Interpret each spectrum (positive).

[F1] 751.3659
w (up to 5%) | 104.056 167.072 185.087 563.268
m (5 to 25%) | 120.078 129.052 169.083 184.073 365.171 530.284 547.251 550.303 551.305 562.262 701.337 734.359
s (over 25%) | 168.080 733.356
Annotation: Main product ions: 733.356 C42H44F3N8O+, 701.337 C42H43F2N6O2+, 550.303 C33H37FN7+. Ion C42H46F3N8O2+; neutral C42H45F3N8O2, RDBE 23; structure open. tR 265 s.

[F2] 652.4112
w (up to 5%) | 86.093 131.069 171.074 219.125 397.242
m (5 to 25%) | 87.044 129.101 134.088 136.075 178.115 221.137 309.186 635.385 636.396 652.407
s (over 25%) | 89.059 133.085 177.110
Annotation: Main product ions: 221.137 C10H21O5+, 177.110 C8H17O4+, 133.085 C6H13O3+, 89.059 C4H9O2+. Tentative: HO-PEG14-OH (C28H58O15, [M+NH4]+), OCCOCCOCCOCCOCCOCCOCCOCCOCCOCCOCCOCCOCCOCCO, or a close isomer. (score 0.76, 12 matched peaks). tR 207 s.

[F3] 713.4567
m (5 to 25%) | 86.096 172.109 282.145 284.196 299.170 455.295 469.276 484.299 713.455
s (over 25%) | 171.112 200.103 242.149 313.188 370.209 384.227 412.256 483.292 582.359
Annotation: Main product ions: 483.292 C26H43O8+, 242.149 C11H20N3O3+. Ion C33H61N8O9+, likely [M+H]+ of C33H60N8O9; structure open. Likely class: Carboxylic acids and derivatives. tR 218 s.

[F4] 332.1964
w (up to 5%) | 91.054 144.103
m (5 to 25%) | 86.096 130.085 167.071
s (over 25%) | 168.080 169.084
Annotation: C18H26N3O3+ fits the precursor and fragments; [M+H]+ of C18H25N3O3. Structure not assigned. tR 226 s.

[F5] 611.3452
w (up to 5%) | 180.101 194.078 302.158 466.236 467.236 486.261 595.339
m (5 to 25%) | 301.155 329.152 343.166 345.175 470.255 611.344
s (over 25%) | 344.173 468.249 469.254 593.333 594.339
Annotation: Fragments: 468.249 C31H34NO3+, 344.173 C22H22N3O+, 329.152 C23H21O2+. Ion C33H47N4O7+, likely [M+H]+ of C33H46N4O7; structure open. tR 236 s.
Candidates for C33H46N4O7 [M+H]+, with the chance of each: CCC1C(C=C2NC(Cc3[nH]c(CC4NC(=O)C(C(C)O)=C4C)c(C)c3CCC(=O)O)=C(CCC(=O)O)C2C)NC(=O)C1C 6%; CC=C1C(O)NC(Cc2[nH]c(C=c3[nH]c(=C(O)C4NC(=O)C(C)C4CC)c(C)c3CCC(=O)O)c(CCC(=O)O)c2C)C1C 6%; other 88%

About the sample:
Organism or sample type: Homo sapiens
MS platform: maXis
Preparation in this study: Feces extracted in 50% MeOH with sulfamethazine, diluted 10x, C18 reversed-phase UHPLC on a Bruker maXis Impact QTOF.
Extract: 50% methanol
Treatment: with buffer
Clinical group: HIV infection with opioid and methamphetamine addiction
Method: C18 RP-UHPLC, Bruker maXis Impact
Material: feces
Study: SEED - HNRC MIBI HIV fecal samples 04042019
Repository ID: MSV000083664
